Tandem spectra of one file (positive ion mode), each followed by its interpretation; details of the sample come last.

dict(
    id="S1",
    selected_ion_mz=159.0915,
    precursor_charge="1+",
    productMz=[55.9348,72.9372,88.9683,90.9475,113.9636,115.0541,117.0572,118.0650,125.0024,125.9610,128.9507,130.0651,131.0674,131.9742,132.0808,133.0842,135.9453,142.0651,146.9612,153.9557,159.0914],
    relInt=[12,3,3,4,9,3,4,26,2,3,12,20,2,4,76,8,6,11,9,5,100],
    annotation=["","","","","","C9H7+ (CH4N2 lost)","","C8H8N+ (C2H3N lost)","","","","C9H8N+ (CH3N lost)","","","C9H10N+ (HCN lost)","","","C10H8N+ (NH3 lost)","","","C10H11N2+ precursor"]
)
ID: Ion formula C10H11N2+; adduct and structure open. tR 0.7 min.

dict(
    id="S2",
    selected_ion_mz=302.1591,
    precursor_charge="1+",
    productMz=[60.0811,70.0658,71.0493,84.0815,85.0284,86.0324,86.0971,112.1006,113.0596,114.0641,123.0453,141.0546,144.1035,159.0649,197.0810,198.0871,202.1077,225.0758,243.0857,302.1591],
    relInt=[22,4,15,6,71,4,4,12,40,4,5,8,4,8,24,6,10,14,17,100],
    annotation=["C3H10N+","C4H8N+","C4H7O+","C5H10N+","C4H5O2+","","C5H12N+","","C6H9O2+ (C8H15NO4 lost)","","","C7H9O3+ (C7H15NO3 lost)","","C7H11O4+ (C7H13NO2 lost)","C10H13O4+ (C4H11NO2 lost)","","C9H16NO4+ (C5H8O2 lost)","C11H13O5+ (C3H11NO lost)","C11H15O6+ (C3H9N lost)","C14H24NO6+ precursor"]
)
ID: Level 3: CAR 7:2;O2 | C14H23NO6 | [M+H]+. Only the carbons, unsaturation and extra oxygens of the chain are known. tR 0.5 min.

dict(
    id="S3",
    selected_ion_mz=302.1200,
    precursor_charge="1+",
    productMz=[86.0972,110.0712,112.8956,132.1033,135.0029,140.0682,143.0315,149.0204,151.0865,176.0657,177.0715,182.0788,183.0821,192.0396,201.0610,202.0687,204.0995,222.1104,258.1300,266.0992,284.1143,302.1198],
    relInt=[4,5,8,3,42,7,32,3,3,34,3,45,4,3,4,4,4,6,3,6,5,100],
    annotation=["C5H12N+","","","","","C5H11NNaO2+ (C6H10O5 lost)","C4H8NaO4+ (C7H13NO3 lost)","","","","","C7H13NNaO3+ (C4H8O4 lost)","","","","C6H13NNaO5+ (C5H8O2 lost)","","C10H17NNaO3+ (CH4O4 lost)","C10H21NNaO5+ (CO2 lost)","","","C11H21NNaO7+ precursor"]
)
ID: Ion C11H21NNaO7+, likely [M+Na]+ of C11H21NO7; structure open. tR 0.3 min.
Chance of each structure for C11H21NO7 [M+Na]+: CC(C)C(NC(C=O)C(O)C(O)C(O)CO)C(=O)O: 0.30; not listed: 0.70

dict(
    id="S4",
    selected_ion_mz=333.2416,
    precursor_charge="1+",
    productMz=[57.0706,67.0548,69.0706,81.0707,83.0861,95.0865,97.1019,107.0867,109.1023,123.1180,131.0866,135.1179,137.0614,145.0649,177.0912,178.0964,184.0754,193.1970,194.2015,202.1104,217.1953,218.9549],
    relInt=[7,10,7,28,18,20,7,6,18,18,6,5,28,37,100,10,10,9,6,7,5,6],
    annotation=["C4H9+","C5H7+","C5H9+","C6H9+","C6H11+","","C7H13+","","","","","","","C10H9O+ (C11H24O2 lost)","C11H13O2+ (C10H20O lost)","","","","","","C16H25+ (C5H8O3 lost)",""]
)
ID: Ion formula C21H33O3+; adduct and structure open. tR 4.7 min.
Chance of each structure for C21H34O4 [M+H-H2O]+: 10-Gingerol, CCCCCCCCCC(O)CC(=O)CCc1ccc(O)c(OC)c1: 0.28; not listed: 0.72

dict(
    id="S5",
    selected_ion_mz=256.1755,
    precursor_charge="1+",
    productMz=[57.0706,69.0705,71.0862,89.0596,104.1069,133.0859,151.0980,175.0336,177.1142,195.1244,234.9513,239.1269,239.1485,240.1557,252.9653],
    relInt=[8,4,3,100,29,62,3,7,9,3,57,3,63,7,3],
    annotation=["C4H9+ (C6H17NO6 lost)","","","C4H9O2+ (C6H17NO4 lost)","","C6H13O3+ (C4H13NO3 lost)","","","","","","","C10H23O6+ (NH3 lost)","",""]
)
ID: Ion formula C10H26NO6+; adduct and structure open. tR 0.9 min.

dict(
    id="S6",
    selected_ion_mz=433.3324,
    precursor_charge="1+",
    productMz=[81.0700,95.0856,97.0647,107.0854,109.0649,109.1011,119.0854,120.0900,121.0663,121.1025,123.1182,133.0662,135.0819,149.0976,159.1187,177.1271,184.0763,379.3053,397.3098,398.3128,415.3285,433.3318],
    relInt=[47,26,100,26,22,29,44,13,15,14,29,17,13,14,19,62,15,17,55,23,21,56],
    annotation=["C6H9+","C7H11+","C6H9O+","C8H11+","C7H9O+","C8H13+","C9H11+","","","","","","","","","C12H17O+","","","C27H41O2+ (2 H2O lost)","","","C27H45O4+ precursor"]
)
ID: Ion formula C27H45O4+; adduct and structure open. Class: Steroids and steroid derivatives. tR 4.6 min.

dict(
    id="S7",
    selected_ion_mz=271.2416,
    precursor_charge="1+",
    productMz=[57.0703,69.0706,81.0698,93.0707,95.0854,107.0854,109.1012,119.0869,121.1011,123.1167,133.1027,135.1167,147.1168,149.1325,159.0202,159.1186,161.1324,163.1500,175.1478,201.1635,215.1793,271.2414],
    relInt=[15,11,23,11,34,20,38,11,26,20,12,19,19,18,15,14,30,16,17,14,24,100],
    annotation=["C4H9+","C5H9+","C6H9+ (C14H22 lost)","C7H9+ (C13H22 lost)","C7H11+ (C13H20 lost)","C8H11+ (C12H20 lost)","C8H13+ (C12H18 lost)","","C9H13+ (C11H18 lost)","C9H15+ (C11H16 lost)","","C10H15+ (C10H16 lost)","C11H15+ (C9H16 lost)","C11H17+ (C9H14 lost)","","","C12H17+ (C8H14 lost)","","C13H19+ (C7H12 lost)","C15H21+ (C5H10 lost)","C16H23+ (C4H8 lost)","C20H31+ precursor"]
)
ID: Ion formula C20H31+; adduct and structure open. tR 4.6 min.

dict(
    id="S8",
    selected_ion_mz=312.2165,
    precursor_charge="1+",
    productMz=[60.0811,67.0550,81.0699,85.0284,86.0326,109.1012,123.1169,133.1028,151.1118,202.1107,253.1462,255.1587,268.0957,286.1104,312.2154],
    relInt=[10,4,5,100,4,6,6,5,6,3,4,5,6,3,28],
    annotation=["C3H10N+","","C6H9+","C4H5O2+","","C8H13+","C9H15+ (C8H15NO4 lost)","","C10H15O+ (C7H15NO3 lost)","","","C14H23O4+ (C3H7N lost)","","","C17H30NO4+ precursor"]
)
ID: Ion formula C17H30NO4+; adduct and structure open. tR 3.2 min.

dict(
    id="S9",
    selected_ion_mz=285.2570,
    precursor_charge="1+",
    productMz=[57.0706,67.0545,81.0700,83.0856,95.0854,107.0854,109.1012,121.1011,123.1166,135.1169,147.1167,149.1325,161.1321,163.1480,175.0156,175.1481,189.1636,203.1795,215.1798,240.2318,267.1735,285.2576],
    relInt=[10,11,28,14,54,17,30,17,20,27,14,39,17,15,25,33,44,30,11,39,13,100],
    annotation=["C4H9+","C5H7+","C6H9+","C6H11+","C7H11+ (C14H22 lost)","C8H11+ (C13H22 lost)","C8H13+ (C13H20 lost)","C9H13+ (C12H20 lost)","C9H15+ (C12H18 lost)","C10H15+ (C11H18 lost)","C11H15+ (C10H18 lost)","C11H17+ (C10H16 lost)","C12H17+ (C9H16 lost)","C12H19+ (C9H14 lost)","","C13H19+ (C8H14 lost)","C14H21+ (C7H12 lost)","C15H23+ (C6H10 lost)","C16H23+ (C5H10 lost)","","","C21H33+ precursor"]
)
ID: Ion formula C21H33+; adduct and structure open. tR 4.1 min.
Chance of each structure: pregnanediol, CC(O)C1CCC2C3CCC4CC(O)CCC4(C)C3CCC12C as [M+H-2H2O]+: 0.45; 5alpha-pregnene-3beta-ol, C=CC1CCC2C3CCC4CC(O)CCC4(C)C3CCC12C as [M+H-H2O]+: 0.04; not listed: 0.51

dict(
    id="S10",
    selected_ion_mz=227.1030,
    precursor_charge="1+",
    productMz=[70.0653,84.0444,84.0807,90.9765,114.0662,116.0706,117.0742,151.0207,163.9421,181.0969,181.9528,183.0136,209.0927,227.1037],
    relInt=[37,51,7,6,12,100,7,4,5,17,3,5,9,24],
    annotation=["C4H8N+ pyrrolinium (proline/pyrrolidine immonium)","C4H6NO+ (piece *C1CCC(=O)N1)","C5H10N+ (C5H5NO4 lost)","","","C5H10NO2+ (C5H5NO2 lost)","","","","C9H13N2O2+ (CH2O2 lost)","","","C10H13N2O3+ (H2O lost)","C10H15N2O4+ precursor"]
)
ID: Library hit: PyroGlu-Pro; C10H14N2O4; [M+H]+; O=C1CCC(C(=O)N2CCCC2C(=O)O)N1. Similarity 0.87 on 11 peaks. tR 0.5 min.

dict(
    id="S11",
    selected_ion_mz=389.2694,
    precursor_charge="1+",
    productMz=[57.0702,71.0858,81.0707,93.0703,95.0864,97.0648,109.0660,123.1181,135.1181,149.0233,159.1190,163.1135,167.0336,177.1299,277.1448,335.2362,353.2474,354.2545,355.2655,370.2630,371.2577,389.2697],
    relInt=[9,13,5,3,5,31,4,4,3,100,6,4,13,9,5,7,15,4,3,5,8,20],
    annotation=["C4H9+","C5H11+","C6H9+","","C7H11+","C6H9O+","","","","C8H5O3+","","","C8H7O4+","","C16H21O4+ (C8H16 lost)","C24H31O+ (3 H2O lost)","C24H33O2+ (2 H2O lost)","","","","C24H35O3+ (H2O lost)","C24H37O4+ precursor"]
)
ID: Ion formula C24H37O4+; adduct and structure open. tR 4.5 min.

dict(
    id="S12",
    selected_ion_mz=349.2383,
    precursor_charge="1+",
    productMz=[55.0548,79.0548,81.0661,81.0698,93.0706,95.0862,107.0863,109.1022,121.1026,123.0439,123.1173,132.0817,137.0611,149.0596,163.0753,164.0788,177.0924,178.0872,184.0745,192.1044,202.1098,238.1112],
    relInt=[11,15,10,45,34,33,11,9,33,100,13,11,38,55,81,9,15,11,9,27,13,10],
    annotation=["C4H7+","C6H7+","","C6H9+","C7H9+","C7H11+","C8H11+","","","C7H7O2+","C9H15+","","","C9H9O2+","C10H11O2+ (C11H22O2 lost)","","","","","","",""]
)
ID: Ion formula C21H33O4+; adduct and structure open. tR 4.1 min.

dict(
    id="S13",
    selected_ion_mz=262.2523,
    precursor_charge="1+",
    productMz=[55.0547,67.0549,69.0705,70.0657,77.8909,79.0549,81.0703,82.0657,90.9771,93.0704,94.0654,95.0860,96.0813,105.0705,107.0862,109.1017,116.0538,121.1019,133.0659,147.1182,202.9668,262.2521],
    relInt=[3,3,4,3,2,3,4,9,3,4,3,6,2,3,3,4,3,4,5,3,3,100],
    annotation=["C4H7+","C5H7+ (C13H25N lost)","C5H9+ (C13H23N lost)","C4H8N+ (C14H24 lost)","","C6H7+ (C12H25N lost)","C6H9+ (C12H23N lost)","C5H8N+ (C13H24 lost)","","C7H9+ (C11H23N lost)","C6H8N+ (C12H24 lost)","C7H11+ (C11H21N lost)","C6H10N+ (C12H22 lost)","C8H9+ (C10H23N lost)","C8H11+ (C10H21N lost)","C8H13+ (C10H19N lost)","","C9H13+ (C9H19N lost)","","","","C18H32N+ precursor"]
)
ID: Ion formula C18H32N+; adduct and structure open. tR 4.5 min.

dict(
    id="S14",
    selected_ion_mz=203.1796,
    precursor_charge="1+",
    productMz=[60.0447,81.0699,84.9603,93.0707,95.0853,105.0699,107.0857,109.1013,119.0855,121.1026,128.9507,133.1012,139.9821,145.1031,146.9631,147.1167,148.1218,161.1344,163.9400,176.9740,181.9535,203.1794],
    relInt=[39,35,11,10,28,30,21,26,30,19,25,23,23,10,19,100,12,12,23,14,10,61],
    annotation=["","C6H9+ (C9H14 lost)","","C7H9+ (C8H14 lost)","C7H11+ (C8H12 lost)","C8H9+ (C7H14 lost)","C8H11+ (C7H12 lost)","C8H13+ (C7H10 lost)","C9H11+ (C6H12 lost)","","","C10H13+ (C5H10 lost)","","","","C11H15+ (C4H8 lost)","","","","","","C15H23+ precursor"]
)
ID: Ion formula C15H23+; adduct and structure open. tR 4.0 min.

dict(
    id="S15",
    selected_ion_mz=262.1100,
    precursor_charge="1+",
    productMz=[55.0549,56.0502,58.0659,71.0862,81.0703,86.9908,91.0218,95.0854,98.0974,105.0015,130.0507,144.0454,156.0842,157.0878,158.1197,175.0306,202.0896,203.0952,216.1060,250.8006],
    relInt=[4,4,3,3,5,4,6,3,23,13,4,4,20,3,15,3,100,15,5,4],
    annotation=["","C3H6N+","","","C6H9+ (C5H11NO4S lost)","","C3H7OS+ (C8H13NO3 lost)","","C6H12N+ (C5H8O4S lost)","","","","C8H14NS+ (C3H6O4 lost)","","","","C9H16NO2S+ (C2H4O2 lost)","","C10H18NO2S+ (CH2O2 lost)",""]
)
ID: Ion C11H20NO4S+, likely [M+H]+ of C11H19NO4S; structure open. Class: Carboxylic acids and derivatives. tR 3.8 min.

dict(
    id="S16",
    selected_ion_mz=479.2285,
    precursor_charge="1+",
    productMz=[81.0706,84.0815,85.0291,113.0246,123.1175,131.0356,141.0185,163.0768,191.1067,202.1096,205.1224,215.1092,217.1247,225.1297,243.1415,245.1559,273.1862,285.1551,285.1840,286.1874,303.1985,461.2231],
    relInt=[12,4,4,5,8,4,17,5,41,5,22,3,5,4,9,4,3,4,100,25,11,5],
    annotation=["C6H9+","","","","C9H15+","","C6H5O4+","","C12H15O2+","","C13H17O2+","","","","","","","","C19H25O2+ (C6H10O7 lost)","","",""]
)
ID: Ion formula C25H35O9+; adduct and structure open. tR 3.4 min.

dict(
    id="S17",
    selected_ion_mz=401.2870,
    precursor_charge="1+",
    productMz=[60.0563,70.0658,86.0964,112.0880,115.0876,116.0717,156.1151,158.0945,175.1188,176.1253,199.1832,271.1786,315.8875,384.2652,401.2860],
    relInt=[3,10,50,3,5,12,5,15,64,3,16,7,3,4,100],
    annotation=["","C4H8N+","C5H12N+","","","","","","C6H15N4O2+","","","","","","C18H37N6O4+ precursor"]
)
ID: [M+H]+ of C18H36N6O4: isoleucylleucylarginine, CCC(C)C(N)C(=O)NC(CC(C)C)C(=O)NC(CCCN=C(N)N)C(=O)O, or an isomer much like it. tR 1.3 min.
Chance of each structure for C18H36N6O4 [M+H]+: leucylleucylarginine, CC(C)CC(N)C(=O)NC(CC(C)C)C(=O)NC(CCCN=C(N)N)C(=O)O: 0.30; isoleucylleucylarginine, CCC(C)C(N)C(=O)NC(CC(C)C)C(=O)NC(CCCN=C(N)N)C(=O)O: 0.04; leucylisoleucylarginine, CCC(C)C(NC(=O)C(N)CC(C)C)C(=O)NC(CCCN=C(N)N)C(=O)O: 0.03; not listed: 0.63

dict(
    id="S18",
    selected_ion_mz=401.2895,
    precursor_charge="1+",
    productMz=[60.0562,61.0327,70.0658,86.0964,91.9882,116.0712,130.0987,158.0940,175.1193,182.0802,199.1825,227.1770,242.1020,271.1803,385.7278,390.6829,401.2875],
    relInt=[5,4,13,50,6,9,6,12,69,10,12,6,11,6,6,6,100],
    annotation=["","","C4H8N+","C5H12N+","","C5H10NO2+","","","C6H15N4O2+","C9H12NO3+","","","C9H14N4O4+•","","","","C18H37N6O4+ precursor"]
)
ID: [M+H]+ of C18H36N6O4: isoleucylleucylarginine, CCC(C)C(N)C(=O)NC(CC(C)C)C(=O)NC(CCCN=C(N)N)C(=O)O, or an isomer much like it. Class: Polypeptides. tR 0.5 min.
Chance of each structure for C18H36N6O4 [M+H]+: leucylleucylarginine, CC(C)CC(N)C(=O)NC(CC(C)C)C(=O)NC(CCCN=C(N)N)C(=O)O: 0.30; isoleucylleucylarginine, CCC(C)C(N)C(=O)NC(CC(C)C)C(=O)NC(CCCN=C(N)N)C(=O)O: 0.04; leucylisoleucylarginine, CCC(C)C(NC(=O)C(N)CC(C)C)C(=O)NC(CCCN=C(N)N)C(=O)O: 0.03; not listed: 0.63

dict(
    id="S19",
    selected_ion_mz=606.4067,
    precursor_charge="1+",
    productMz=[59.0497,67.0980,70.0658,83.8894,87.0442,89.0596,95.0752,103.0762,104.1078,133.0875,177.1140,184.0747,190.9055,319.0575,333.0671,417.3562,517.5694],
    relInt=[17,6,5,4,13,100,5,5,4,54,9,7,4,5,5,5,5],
    annotation=["C3H7O+","","","","C4H7O2+","C4H9O2+","","C5H11O2+","","","","C12H10NO+","","","","C24H49O5+ (C3H11NO8 lost)",""]
)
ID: Ion C27H60NO13+, likely [M+NH4]+ of C27H56O13; structure open. tR 3.0 min.

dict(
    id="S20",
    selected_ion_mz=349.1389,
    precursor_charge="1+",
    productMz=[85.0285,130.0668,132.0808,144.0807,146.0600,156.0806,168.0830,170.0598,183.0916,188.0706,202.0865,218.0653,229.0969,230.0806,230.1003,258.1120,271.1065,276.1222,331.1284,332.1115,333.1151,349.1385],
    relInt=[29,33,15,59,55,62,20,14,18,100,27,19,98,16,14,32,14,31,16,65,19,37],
    annotation=["C4H5O2+","","C9H10N+","C10H10N+","C9H8NO+","C11H10N+ (C6H11NO6 lost)","","C11H8NO+ (C6H13NO5 lost)","C12H11N2+ (C5H10O6 lost)","C11H10NO2+ (C6H11NO4 lost)","C12H12NO2+ (C5H9NO4 lost)","C8H12NO6+ (C9H9N lost)","C13H13N2O2+ (C4H8O4 lost)","C13H12NO3+ (C4H9NO3 lost)","","C15H16NO3+ (C2H5NO3 lost)","C15H15N2O3+ (C2H6O3 lost)","C15H18NO4+ (C2H3NO2 lost)","C17H19N2O5+ (H2O lost)","C17H18NO6+ (NH3 lost)","","C17H21N2O6+ precursor"]
)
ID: Ion C17H21N2O6+, likely [M+H]+ of C17H20N2O6; structure open. tR 0.7 min.

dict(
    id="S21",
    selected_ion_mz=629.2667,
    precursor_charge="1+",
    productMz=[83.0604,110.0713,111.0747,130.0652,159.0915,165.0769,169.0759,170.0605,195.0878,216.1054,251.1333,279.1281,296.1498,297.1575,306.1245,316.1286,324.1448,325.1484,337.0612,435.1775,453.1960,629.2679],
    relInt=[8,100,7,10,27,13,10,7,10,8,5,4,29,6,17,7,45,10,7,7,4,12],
    annotation=["C4H7N2+","C5H8N3+","","C9H8N+","C10H11N2+","C7H9N4O+","C11H9N2+","C11H8NO+","C8H11N4O2+","","","","","C14H17N8+","","","","","","","","C28H37N8O9+ precursor"]
)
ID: Ion C28H37N8O9+, likely [M+H]+ of C28H36N8O9; structure open. Class: Polypeptides. tR 0.6 min.
Chance of each structure for C28H36N8O9 [M+H]+: CC(NC(=O)C(CO)NC(=O)C(CCC(=O)O)NC(=O)C(Cc1c[nH]c2ccccc12)NC(=O)C(N)Cc1cnc[nH]1)C(=O)O (in silico): 0.18; not listed: 0.82

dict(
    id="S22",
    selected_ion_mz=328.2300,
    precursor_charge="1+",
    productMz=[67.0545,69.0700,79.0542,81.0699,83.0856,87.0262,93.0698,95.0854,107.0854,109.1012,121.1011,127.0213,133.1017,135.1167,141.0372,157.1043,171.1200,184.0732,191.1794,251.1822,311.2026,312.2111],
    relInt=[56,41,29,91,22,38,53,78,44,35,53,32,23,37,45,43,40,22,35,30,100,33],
    annotation=["C5H7+","C5H9+","C6H7+","C6H9+","C6H11+","C4H7S+","C7H9+","C7H11+","C8H11+","C8H13+","C9H13+","C6H7OS+","C10H13+ (C8H21NO2S lost)","C10H15+ (C8H19NO2S lost)","C7H9OS+ (C11H25NO lost)","C9H17S+ (C9H17NO2 lost)","C10H19S+ (C8H15NO2 lost)","","C14H23+ (C4H11NO2S lost)","C16H27S+ (C2H7NO2 lost)","C18H31O2S+ (NH3 lost)",""]
)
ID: Ion formula probably C18H34NO2S+. tR 4.4 min.

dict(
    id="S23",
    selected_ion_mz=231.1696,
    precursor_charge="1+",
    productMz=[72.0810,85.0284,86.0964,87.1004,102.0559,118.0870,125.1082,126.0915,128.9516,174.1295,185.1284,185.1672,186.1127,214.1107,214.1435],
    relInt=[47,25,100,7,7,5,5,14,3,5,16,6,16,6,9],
    annotation=["C4H10N+ (C7H13NO3 lost)","C4H5O2+ (C7H18N2O lost)","C5H12N+ (C6H11NO3 lost)","","C4H8NO2+ (C7H15NO lost)","C5H12NO2+ (C6H11NO lost)","C7H13N2+ (C4H10O3 lost)","C7H12NO+ (C4H11NO2 lost)","","","C9H17N2O2+ (C2H6O lost)","","C9H16NO3+ (C2H7N lost)","","C11H20NO3+ (NH3 lost)"]
)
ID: Ion C11H23N2O3+, likely [M+H]+ of C11H22N2O3; structure open. tR 0.7 min.

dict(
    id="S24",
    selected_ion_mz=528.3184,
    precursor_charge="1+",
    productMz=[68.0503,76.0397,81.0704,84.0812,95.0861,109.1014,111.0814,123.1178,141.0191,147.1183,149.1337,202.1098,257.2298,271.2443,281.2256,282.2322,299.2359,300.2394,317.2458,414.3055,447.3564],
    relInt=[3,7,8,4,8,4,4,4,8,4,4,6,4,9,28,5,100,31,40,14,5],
    annotation=["","","C6H9+","","C7H11+","C8H13+","","","C6H5O4+","","","","","","C21H29+","","C21H31O+","","C21H33O2+","",""]
)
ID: Ion C27H46NO9+, likely [M+NH4]+ of C27H42O9; structure open. tR 4.0 min.
Chance of each structure for C27H42O9 [M+NH4]+: 17alpha-hydroxypregnanolone glucuronide, CC(=O)C1(O)CCC2C3CCC4CC(OC5OC(C(=O)O)C(O)C(O)C5O)CCC4(C)C3CCC21C: 0.41; CC12CCC(OC3OC(C(=O)O)C(O)C(O)C3O)CC1CCC1C2CCC2(C)C(C(=O)CO)CCC12: 0.03; CC12CCC(O)CC1CCC1C2CCC2(C)C(C(=O)COC3OC(C(=O)O)C(O)C(O)C3O)CCC12: 0.03; not listed: 0.53

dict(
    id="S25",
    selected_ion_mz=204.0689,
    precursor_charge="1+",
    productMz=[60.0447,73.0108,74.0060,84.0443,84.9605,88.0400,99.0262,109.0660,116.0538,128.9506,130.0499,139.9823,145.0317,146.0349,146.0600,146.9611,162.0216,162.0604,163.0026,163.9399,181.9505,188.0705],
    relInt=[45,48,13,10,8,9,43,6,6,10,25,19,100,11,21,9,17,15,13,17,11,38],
    annotation=["C2H6NO+ (C6H8O2S lost)","C3H5S+ (C5H9NO3 lost)","C2H4NS+ (C6H10O3 lost)","C4H6NO+ (C4H8O2S lost)","","C3H6NO2+ (C5H8OS lost)","C5H7S+ (C3H7NO3 lost)","","","","C5H8NO3+ (C3H6S lost)","","C6H9O2S+ (C2H5NO lost)","","","","C5H8NO3S+ (C3H6 lost)","","","","",""]
)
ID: Ion C8H14NO3S+, likely [M+H]+ of C8H13NO3S; structure open. Class: Carboxylic acids and derivatives. tR 1.7 min.
Chance of each structure for C8H13NO3S [M+H]+: N-acetyl-S-allylcysteine, C=CCSCC(NC(C)=O)C(=O)O: 0.48; not listed: 0.52

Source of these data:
Sample origin: Homo sapiens
Acquired on: Q Exactive
Preparation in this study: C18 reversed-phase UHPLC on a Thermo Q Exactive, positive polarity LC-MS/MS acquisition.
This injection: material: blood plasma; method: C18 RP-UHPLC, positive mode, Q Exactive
Study: ONR HumanStudy
Repository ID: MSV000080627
